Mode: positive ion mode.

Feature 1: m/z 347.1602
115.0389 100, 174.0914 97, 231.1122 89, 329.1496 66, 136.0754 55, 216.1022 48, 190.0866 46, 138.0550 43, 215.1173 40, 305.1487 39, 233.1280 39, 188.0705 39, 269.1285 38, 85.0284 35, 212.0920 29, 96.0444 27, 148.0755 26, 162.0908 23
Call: Likely formula C18H22N2O5 ([M+H]+, ion C18H23N2O5+). Confidence 0.86. Eluted at 250 s.
Peak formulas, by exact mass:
  85.0284 C4H5O2+
  96.0444 C5H6NO+
  115.0389 C5H7O3+
  136.0754 C8H10NO+
  138.0550 C7H8NO2+
  148.0755 C9H10NO+
  162.0908 C10H12NO+
  174.0914 C11H12NO+
  188.0705 C11H10NO2+
  190.0866 C11H12NO2+
  212.0920 C10H14NO4+
  215.1173 C13H15N2O+
  216.1022 C13H14NO2+
  231.1122 C13H15N2O2+
  233.1280 C13H17N2O2+
  269.1285 C16H17N2O2+ (C2H6O3 lost)
  305.1487 C16H21N2O4+ (C2H2O lost)
  329.1496 C18H21N2O4+ (H2O lost)

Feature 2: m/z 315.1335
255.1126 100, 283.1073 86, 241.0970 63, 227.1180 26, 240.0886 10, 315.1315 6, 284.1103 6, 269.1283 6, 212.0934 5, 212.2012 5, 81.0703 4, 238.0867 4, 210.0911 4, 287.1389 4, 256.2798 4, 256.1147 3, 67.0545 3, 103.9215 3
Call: Composition C17H19N2O4+; not identified further. Confidence 1.00. Eluted at 251 s.
Peak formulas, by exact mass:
  81.0703 C6H9+
  227.1180 C14H15N2O+ (C3H4O3 lost)
  240.0886 C14H12N2O2+•
  241.0970 C14H13N2O2+ (C3H6O2 lost)
  255.1126 C15H15N2O2+ (C2H4O2 lost)
  269.1283 C16H17N2O2+ (CH2O2 lost)
  283.1073 C16H15N2O3+ (CH4O lost)
  315.1315 C17H19N2O4+ (precursor)

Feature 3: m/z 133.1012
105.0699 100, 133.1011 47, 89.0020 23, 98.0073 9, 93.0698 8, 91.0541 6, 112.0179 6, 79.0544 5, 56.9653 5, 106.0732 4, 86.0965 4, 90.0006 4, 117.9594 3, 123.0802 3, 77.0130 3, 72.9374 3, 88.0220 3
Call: Composition C10H13+; not identified further. Possibly formed in the source. Confidence 1.00. Eluted at 251 s.
Peak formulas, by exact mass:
  79.0544 C6H7+ (C4H6 lost)
  91.0541 C7H7+ (C3H6 lost)
  93.0698 C7H9+ (C3H4 lost)
  105.0699 C8H9+ (C2H4 lost)
  133.1011 C10H13+ (precursor)

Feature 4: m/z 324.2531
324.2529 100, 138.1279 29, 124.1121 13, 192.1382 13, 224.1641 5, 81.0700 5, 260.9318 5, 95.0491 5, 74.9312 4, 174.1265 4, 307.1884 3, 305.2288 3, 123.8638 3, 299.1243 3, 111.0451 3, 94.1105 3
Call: Composition C19H34NO3+; not identified further. Confidence 0.97. Eluted at 252 s.
Peak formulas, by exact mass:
  81.0700 C6H9+
  95.0491 C6H7O+
  124.1121 C8H14N+
  138.1279 C9H16N+
  192.1382 C12H18NO+
  224.1641 C13H22NO2+
  324.2529 C19H34NO3+ (precursor)
Possible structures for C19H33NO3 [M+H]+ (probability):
  CCCC1OC(=O)C=C(N2CCCC2C(CC)(CC)OC)C1C: 0.09
  CCC(O)C(C)=CCC(C)C=C1CN2CCCC2C(C)(O)C1O: 0.08
  CCC(CC)(OC)C1CCCN1C1=CC(=O)OC(C(C)C)C1C: 0.07
  not listed: 0.76

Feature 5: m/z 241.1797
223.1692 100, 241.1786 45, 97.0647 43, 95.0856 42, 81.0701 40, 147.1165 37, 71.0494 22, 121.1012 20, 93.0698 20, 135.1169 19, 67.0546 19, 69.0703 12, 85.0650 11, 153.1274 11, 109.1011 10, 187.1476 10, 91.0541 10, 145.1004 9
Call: Composition C14H25O3+; not identified further. Confidence 0.99. Eluted at 254 s.
Peak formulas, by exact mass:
  67.0546 C5H7+
  69.0703 C5H9+
  71.0494 C4H7O+
  81.0701 C6H9+
  85.0650 C5H9O+
  91.0541 C7H7+
  93.0698 C7H9+
  95.0856 C7H11+
  97.0647 C6H9O+
  109.1011 C8H13+
  121.1012 C9H13+
  135.1169 C10H15+
  145.1004 C11H13+ (C3H12O3 lost)
  147.1165 C11H15+ (C3H10O3 lost)
  153.1274 C10H17O+ (C4H8O2 lost)
  187.1476 C14H19+ (3 H2O lost)
  223.1692 C14H23O2+ (H2O lost)
  241.1786 C14H25O3+ (precursor)

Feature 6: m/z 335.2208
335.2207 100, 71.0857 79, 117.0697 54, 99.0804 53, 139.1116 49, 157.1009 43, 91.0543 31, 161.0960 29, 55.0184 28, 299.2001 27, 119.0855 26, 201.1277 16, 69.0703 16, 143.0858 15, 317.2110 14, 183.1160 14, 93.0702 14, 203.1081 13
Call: Composition C20H31O4+; not identified further. Confidence 1.00. Eluted at 256 s.
Peak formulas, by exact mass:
  55.0184 C3H3O+
  69.0703 C5H9+
  71.0857 C5H11+
  91.0543 C7H7+
  93.0702 C7H9+
  99.0804 C6H11O+
  117.0697 C9H9+
  119.0855 C9H11+
  139.1116 C9H15O+
  143.0858 C11H11+
  157.1009 C12H13+
  161.0960 C11H13O+
  183.1160 C14H15+
  201.1277 C14H17O+
  299.2001 C20H27O2+ (2 H2O lost)
  317.2110 C20H29O3+ (H2O lost)
  335.2207 C20H31O4+ (precursor)

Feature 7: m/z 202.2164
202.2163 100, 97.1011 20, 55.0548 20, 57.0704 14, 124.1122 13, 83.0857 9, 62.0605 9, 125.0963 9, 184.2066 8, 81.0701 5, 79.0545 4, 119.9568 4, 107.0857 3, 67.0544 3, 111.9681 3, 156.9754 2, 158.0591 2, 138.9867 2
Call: Likely formula C12H27NO ([M+H]+, ion C12H28NO+). Confidence 0.89. Eluted at 259 s.
Peak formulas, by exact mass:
  55.0548 C4H7+
  57.0704 C4H9+
  62.0605 C2H8NO+
  67.0544 C5H7+
  81.0701 C6H9+
  83.0857 C6H11+
  97.1011 C7H13+
  184.2066 C12H26N+ (H2O lost)
  202.2163 C12H28NO+ (precursor)

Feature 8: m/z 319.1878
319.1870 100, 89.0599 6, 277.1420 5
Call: Composition C17H28NaO4+; not identified further. This ion alone may not settle the call. Confidence 0.97. Eluted at 264 s.
Peak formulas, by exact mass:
  277.1420 C14H22NaO4+ (C3H6 lost)
  319.1870 C17H28NaO4+ (precursor)

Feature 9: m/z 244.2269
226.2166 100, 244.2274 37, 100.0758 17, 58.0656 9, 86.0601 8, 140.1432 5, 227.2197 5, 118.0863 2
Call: Likely formula C14H29NO2 ([M+H]+, ion C14H30NO2+). Confidence 0.95. Eluted at 264 s.
Peak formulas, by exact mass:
  58.0656 C3H8N+
  86.0601 C4H8NO+
  100.0758 C5H10NO+
  140.1432 C9H18N+
  226.2166 C14H28NO+ (H2O lost)
  244.2274 C14H30NO2+ (precursor)

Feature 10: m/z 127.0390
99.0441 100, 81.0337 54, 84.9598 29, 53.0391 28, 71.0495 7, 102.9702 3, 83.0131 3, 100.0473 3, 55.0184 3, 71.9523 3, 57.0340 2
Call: Composition C6H7O3+; not identified further. Confidence 1.00. Eluted at 267 s.
Peak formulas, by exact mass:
  53.0391 C4H5+ (C2H2O3 lost)
  71.0495 C4H7O+ (C2O2 lost)
  81.0337 C5H5O+ (CH2O2 lost)
  99.0441 C5H7O2+ (CO lost)

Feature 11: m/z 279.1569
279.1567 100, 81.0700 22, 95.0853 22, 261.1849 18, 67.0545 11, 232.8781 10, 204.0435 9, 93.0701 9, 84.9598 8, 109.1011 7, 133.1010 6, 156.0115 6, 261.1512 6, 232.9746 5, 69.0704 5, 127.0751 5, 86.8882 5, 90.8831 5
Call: Composition C14H24NaO4+; not identified further. This ion alone may not settle the call. Confidence 0.92. Eluted at 273 s.
Peak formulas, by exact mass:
  67.0545 C5H7+
  69.0704 C5H9+
  81.0700 C6H9+
  93.0701 C7H9+
  95.0853 C7H11+
  109.1011 C8H13+
  127.0751 C7H11O2+
  133.1010 C10H13+
  279.1567 C14H24NaO4+ (precursor)

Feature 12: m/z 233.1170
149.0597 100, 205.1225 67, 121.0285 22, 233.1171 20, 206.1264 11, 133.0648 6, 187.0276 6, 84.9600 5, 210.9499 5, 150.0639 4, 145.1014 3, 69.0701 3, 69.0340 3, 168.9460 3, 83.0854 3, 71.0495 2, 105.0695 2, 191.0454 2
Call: Composition C14H17O3+; not identified further. Confidence 1.00. Eluted at 275 s.
Peak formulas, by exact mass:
  121.0285 C7H5O2+
  133.0648 C9H9O+
  149.0597 C9H9O2+ (C5H8O lost)
  205.1225 C13H17O2+ (CO lost)
  233.1171 C14H17O3+ (precursor)

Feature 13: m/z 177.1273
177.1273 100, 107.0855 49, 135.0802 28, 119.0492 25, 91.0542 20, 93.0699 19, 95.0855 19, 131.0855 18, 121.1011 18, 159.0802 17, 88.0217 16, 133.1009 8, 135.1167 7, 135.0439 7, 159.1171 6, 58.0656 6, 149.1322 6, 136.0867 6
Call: Composition C12H17O+; not identified further. Confidence 1.00. Eluted at 280 s.
Peak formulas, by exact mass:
  91.0542 C7H7+ (C5H10O lost)
  93.0699 C7H9+ (C5H8O lost)
  95.0855 C7H11+ (C5H6O lost)
  107.0855 C8H11+ (C4H6O lost)
  119.0492 C8H7O+ (C4H10 lost)
  121.1011 C9H13+ (C3H4O lost)
  131.0855 C10H11+ (C2H6O lost)
  133.1009 C10H13+ (C2H4O lost)
  135.0802 C9H11O+ (C3H6 lost)
  135.1167 C10H15+ (C2H2O lost)
  149.1322 C11H17+ (CO lost)
  159.1171 C12H15+ (H2O lost)
  177.1273 C12H17O+ (precursor)

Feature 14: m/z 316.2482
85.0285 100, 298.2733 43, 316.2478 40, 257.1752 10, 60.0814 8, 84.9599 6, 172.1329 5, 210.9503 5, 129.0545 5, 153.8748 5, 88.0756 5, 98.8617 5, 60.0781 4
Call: CAR 10:0, C17H33NO4, [M+H]+; acylcarnitine by its class-specific fragments. Eluted at 283 s.
Peak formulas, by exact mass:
  60.0814 C3H10N+
  85.0285 C4H5O2+
  88.0756 C4H10NO+
  129.0545 C6H9O3+
  172.1329 C9H18NO2+
  257.1752 C14H25O4+ (C3H9N lost)
  316.2478 C17H34NO4+ (precursor)

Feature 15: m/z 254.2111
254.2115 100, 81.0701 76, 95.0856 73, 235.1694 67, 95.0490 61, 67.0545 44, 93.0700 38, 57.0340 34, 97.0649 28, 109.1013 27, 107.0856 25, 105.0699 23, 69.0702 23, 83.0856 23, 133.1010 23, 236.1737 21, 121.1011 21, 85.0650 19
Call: Composition C15H28NO2+; not identified further. Confidence 1.00. Eluted at 284 s.
Peak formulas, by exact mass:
  57.0340 C3H5O+
  67.0545 C5H7+
  69.0702 C5H9+
  81.0701 C6H9+
  83.0856 C6H11+
  85.0650 C5H9O+
  93.0700 C7H9+
  95.0490 C6H7O+
  95.0856 C7H11+
  97.0649 C6H9O+
  105.0699 C8H9+
  107.0856 C8H11+
  109.1013 C8H13+
  121.1011 C9H13+
  133.1010 C10H13+
  254.2115 C15H28NO2+ (precursor)

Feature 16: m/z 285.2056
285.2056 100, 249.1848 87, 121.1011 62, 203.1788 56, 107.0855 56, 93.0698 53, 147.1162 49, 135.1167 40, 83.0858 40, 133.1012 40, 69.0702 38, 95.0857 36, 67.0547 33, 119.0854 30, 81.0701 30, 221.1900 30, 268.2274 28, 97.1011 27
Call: Level 3: related to the [M+H]+ ion of Nephromopsic acid, CCCCCCCCCCCCCC1OC(=O)C(C)C1C(=O)O, with -C3H6 (-42.0470 Da). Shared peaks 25, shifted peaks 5. Ion C16H29O4+, neutral C16H28O4. The formula is firmer than the structure. Eluted at 286 s.
Peak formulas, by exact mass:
  67.0547 C5H7+
  69.0702 C5H9+
  81.0701 C6H9+
  83.0858 C6H11+
  93.0698 C7H9+
  95.0857 C7H11+
  97.1011 C7H13+
  107.0855 C8H11+
  119.0854 C9H11+
  121.1011 C9H13+
  133.1012 C10H13+
  135.1167 C10H15+
  147.1162 C11H15+
  203.1788 C15H23+ (CH6O4 lost)
  221.1900 C15H25O+ (CH2O2 + H2O lost)
  249.1848 C16H25O2+ (2 H2O lost)
  285.2056 C16H29O4+ (precursor)

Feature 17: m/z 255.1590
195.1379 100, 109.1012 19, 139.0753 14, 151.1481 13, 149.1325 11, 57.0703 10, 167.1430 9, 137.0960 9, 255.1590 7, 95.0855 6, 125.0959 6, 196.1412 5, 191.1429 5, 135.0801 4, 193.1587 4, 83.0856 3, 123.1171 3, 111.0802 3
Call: Composition C14H23O4+; not identified further. Confidence 0.99. Eluted at 288 s.
Peak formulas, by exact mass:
  57.0703 C4H9+
  95.0855 C7H11+
  109.1012 C8H13+
  125.0959 C8H13O+
  135.0801 C9H11O+
  137.0960 C9H13O+
  139.0753 C8H11O2+
  149.1325 C11H17+
  151.1481 C11H19+
  167.1430 C11H19O+ (C3H4O3 lost)
  191.1429 C13H19O+ (CH2O2 + H2O lost)
  193.1587 C13H21O+ (CH2O3 lost)
  195.1379 C12H19O2+ (C2H4O2 lost)
  255.1590 C14H23O4+ (precursor)

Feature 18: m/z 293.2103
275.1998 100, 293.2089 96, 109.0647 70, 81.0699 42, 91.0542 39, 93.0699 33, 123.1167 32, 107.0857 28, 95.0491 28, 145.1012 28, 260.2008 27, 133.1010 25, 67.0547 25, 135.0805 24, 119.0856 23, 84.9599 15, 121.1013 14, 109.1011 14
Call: Composition C18H29O3+; not identified further. Confidence 0.99. Eluted at 289 s.
Peak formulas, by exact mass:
  67.0547 C5H7+
  81.0699 C6H9+
  91.0542 C7H7+
  93.0699 C7H9+
  95.0491 C6H7O+
  107.0857 C8H11+
  109.0647 C7H9O+
  109.1011 C8H13+
  119.0856 C9H11+
  121.1013 C9H13+
  123.1167 C9H15+
  133.1010 C10H13+
  135.0805 C9H11O+
  145.1012 C11H13+
  275.1998 C18H27O2+ (H2O lost)
  293.2089 C18H29O3+ (precursor)

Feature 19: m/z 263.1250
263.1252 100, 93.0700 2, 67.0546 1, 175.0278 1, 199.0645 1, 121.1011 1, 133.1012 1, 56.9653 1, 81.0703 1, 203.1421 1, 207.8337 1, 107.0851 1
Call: Composition C13H20NaO4+; not identified further. This ion alone may not settle the call. Confidence 0.96. Eluted at 291 s.
Peak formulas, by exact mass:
  67.0546 C5H7+
  81.0703 C6H9+
  93.0700 C7H9+
  107.0851 C8H11+
  121.1011 C9H13+
  133.1012 C10H13+
  263.1252 C13H20NaO4+ (precursor)

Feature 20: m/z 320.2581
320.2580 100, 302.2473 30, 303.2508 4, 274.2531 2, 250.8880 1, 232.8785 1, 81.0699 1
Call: Likely formula C20H33NO2 ([M+H]+, ion C20H34NO2+). Confidence 1.00. Eluted at 296 s.
Peak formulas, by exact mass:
  274.2531 C19H32N+ (CH2O2 lost)
  302.2473 C20H32NO+ (H2O lost)
  320.2580 C20H34NO2+ (precursor)

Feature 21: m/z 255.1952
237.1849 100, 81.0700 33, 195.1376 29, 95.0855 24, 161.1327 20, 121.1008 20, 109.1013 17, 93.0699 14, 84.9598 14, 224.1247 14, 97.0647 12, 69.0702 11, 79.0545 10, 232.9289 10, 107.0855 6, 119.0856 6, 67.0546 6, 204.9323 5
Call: Composition C15H27O3+; not identified further. Confidence 1.00. Eluted at 297 s.
Peak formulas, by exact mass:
  67.0546 C5H7+
  69.0702 C5H9+
  79.0545 C6H7+
  81.0700 C6H9+
  93.0699 C7H9+
  95.0855 C7H11+
  97.0647 C6H9O+
  107.0855 C8H11+
  109.1013 C8H13+
  119.0856 C9H11+
  121.1008 C9H13+
  161.1327 C12H17+ (C3H10O3 lost)
  195.1376 C12H19O2+ (C3H8O lost)
  237.1849 C15H25O2+ (H2O lost)

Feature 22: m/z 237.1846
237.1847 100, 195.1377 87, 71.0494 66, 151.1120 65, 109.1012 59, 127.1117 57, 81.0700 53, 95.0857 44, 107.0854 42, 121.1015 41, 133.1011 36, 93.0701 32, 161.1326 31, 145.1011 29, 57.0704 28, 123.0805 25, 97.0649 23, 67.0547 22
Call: Likely formula C15H24O2 ([M+H]+, ion C15H25O2+). Confidence 0.92. Eluted at 302 s.
Peak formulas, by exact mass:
  57.0704 C4H9+
  67.0547 C5H7+
  71.0494 C4H7O+
  81.0700 C6H9+
  93.0701 C7H9+
  95.0857 C7H11+
  97.0649 C6H9O+
  107.0854 C8H11+
  109.1012 C8H13+
  121.1015 C9H13+
  123.0805 C8H11O+
  127.1117 C8H15O+
  133.1011 C10H13+
  151.1120 C10H15O+ (C5H10O lost)
  161.1326 C12H17+ (C3H8O2 lost)
  195.1377 C12H19O2+ (C3H6 lost)
  237.1847 C15H25O2+ (precursor)

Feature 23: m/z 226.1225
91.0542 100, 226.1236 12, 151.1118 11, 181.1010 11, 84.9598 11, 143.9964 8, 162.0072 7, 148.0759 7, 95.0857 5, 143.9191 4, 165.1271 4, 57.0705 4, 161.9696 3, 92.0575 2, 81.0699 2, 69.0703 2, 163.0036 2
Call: Composition C15H16NO+; not identified further. Confidence 1.00. Eluted at 304 s.
Peak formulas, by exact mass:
  91.0542 C7H7+
  95.0857 C7H11+
  148.0759 C9H10NO+ (C6H6 lost)
  181.1010 C14H13+ (CH3NO lost)
  226.1236 C15H16NO+ (precursor)

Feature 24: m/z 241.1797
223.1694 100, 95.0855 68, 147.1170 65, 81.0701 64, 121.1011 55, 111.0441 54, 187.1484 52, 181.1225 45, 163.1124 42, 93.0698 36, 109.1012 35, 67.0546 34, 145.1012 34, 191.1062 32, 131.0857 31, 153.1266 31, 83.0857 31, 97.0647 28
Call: Composition C14H25O3+; not identified further. Confidence 0.99. Eluted at 307 s.
Peak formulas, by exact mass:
  67.0546 C5H7+
  81.0701 C6H9+
  83.0857 C6H11+
  93.0698 C7H9+
  95.0855 C7H11+
  97.0647 C6H9O+
  109.1012 C8H13+
  111.0441 C6H7O2+
  121.1011 C9H13+
  131.0857 C10H11+
  145.1012 C11H13+ (C3H12O3 lost)
  147.1170 C11H15+ (C3H10O3 lost)
  153.1266 C10H17O+ (C4H8O2 lost)
  163.1124 C11H15O+ (C3H10O2 lost)
  181.1225 C11H17O2+ (C3H8O lost)
  187.1484 C14H19+ (3 H2O lost)
  223.1694 C14H23O2+ (H2O lost)

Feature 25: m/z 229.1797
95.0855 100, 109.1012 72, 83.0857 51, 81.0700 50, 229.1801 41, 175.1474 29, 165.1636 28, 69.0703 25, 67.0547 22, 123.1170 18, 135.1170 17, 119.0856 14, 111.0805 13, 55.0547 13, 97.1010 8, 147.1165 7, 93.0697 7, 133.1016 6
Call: Likely formula C13H24O3 ([M+H]+, ion C13H25O3+). Confidence 0.89. Eluted at 308 s.
Peak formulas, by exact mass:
  55.0547 C4H7+
  67.0547 C5H7+
  69.0703 C5H9+
  81.0700 C6H9+
  83.0857 C6H11+
  93.0697 C7H9+
  95.0855 C7H11+
  97.1010 C7H13+
  109.1012 C8H13+
  111.0805 C7H11O+
  119.0856 C9H11+
  123.1170 C9H15+
  133.1016 C10H13+ (C3H12O3 lost)
  135.1170 C10H15+ (C3H10O3 lost)
  147.1165 C11H15+ (C2H10O3 lost)
  165.1636 C12H21+ (CH2O2 + H2O lost)
  175.1474 C13H19+ (3 H2O lost)
  229.1801 C13H25O3+ (precursor)
Possible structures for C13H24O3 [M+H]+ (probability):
  12-keto tridecanoic acid, CC(=O)CCCCCCCCCCC(=O)O: 0.15
  not listed: 0.85

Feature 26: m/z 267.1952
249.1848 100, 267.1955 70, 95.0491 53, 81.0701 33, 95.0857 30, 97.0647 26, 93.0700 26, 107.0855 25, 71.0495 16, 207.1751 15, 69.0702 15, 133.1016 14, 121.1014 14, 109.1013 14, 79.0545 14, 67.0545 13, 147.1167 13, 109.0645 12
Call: Composition C16H27O3+; not identified further. Confidence 1.00. Eluted at 309 s.
Peak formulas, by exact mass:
  67.0545 C5H7+
  69.0702 C5H9+
  71.0495 C4H7O+
  79.0545 C6H7+
  81.0701 C6H9+
  93.0700 C7H9+
  95.0491 C6H7O+
  95.0857 C7H11+
  97.0647 C6H9O+
  107.0855 C8H11+
  109.0645 C7H9O+
  109.1013 C8H13+
  121.1014 C9H13+
  133.1016 C10H13+
  147.1167 C11H15+
  207.1751 C14H23O+ (C2H4O2 lost)
  249.1848 C16H25O2+ (H2O lost)
  267.1955 C16H27O3+ (precursor)

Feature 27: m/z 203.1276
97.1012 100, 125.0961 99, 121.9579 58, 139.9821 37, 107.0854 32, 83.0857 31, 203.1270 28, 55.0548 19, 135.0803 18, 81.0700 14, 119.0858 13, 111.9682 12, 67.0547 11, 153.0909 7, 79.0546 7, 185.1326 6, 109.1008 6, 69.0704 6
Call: Likely formula C10H18O4 ([M+H]+, ion C10H19O4+). Confidence 0.98. Eluted at 312 s.
Peak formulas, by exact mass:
  55.0548 C4H7+
  67.0547 C5H7+
  69.0704 C5H9+
  79.0546 C6H7+
  81.0700 C6H9+
  83.0857 C6H11+
  97.1012 C7H13+
  107.0854 C8H11+ (C2H8O4 lost)
  109.1008 C8H13+ (C2H6O4 lost)
  119.0858 C9H11+ (CH8O4 lost)
  125.0961 C8H13O+ (C2H6O3 lost)
  135.0803 C9H11O+ (CH8O3 lost)
  153.0909 C9H13O2+ (CH6O2 lost)
  203.1270 C10H19O4+ (precursor)
Possible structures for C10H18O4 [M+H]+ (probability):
  COC(=O)CCCCCCCC(=O)O: 0.46
  Sebacic acid, O=C(O)CCCCCCCCC(=O)O: 0.21
  not listed: 0.33

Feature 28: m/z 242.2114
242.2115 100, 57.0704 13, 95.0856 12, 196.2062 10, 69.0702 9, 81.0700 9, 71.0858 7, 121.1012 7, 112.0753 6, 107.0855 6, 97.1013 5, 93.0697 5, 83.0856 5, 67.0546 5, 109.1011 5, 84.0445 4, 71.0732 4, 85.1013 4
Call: Composition C14H28NO2+; not identified further. Confidence 0.99. Eluted at 315 s.
Peak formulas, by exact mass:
  57.0704 C4H9+
  67.0546 C5H7+
  69.0702 C5H9+
  71.0858 C5H11+
  81.0700 C6H9+
  83.0856 C6H11+
  84.0445 C4H6NO+
  85.1013 C6H13+
  93.0697 C7H9+
  95.0856 C7H11+
  97.1013 C7H13+
  107.0855 C8H11+
  109.1011 C8H13+
  112.0753 C6H10NO+
  121.1012 C9H13+
  196.2062 C13H26N+ (CH2O2 lost)
  242.2115 C14H28NO2+ (precursor)

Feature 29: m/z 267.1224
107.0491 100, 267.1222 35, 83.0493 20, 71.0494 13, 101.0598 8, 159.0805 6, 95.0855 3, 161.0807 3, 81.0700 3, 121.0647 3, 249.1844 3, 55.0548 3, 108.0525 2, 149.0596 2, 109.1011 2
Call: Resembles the [M+H-H2O]+ spectrum of Phomopsolid B (CC=C(C)C(=O)OC1C=CC(=O)OC1C=CC(O)C(C)O, m/z 279.1227); the precursor differs by -C. 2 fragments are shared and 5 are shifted. That gives C14H19O5+. The link is tentative. Eluted at 319 s.
Peak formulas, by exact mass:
  55.0548 C4H7+
  71.0494 C4H7O+
  83.0493 C5H7O+
  101.0598 C5H9O2+
  107.0491 C7H7O+
  121.0647 C8H9O+
  149.0596 C9H9O2+
  267.1222 C14H19O5+ (precursor)

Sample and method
Species: Mus musculus
Acquired on: Q Exactive
Treatment: control (no sleep deprivation)
Method: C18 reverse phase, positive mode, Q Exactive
Strain: C57BL/6N
Extract: methanol-water (4:1)
Health: healthy
Material: serum
Project: ONR Primary - plasma
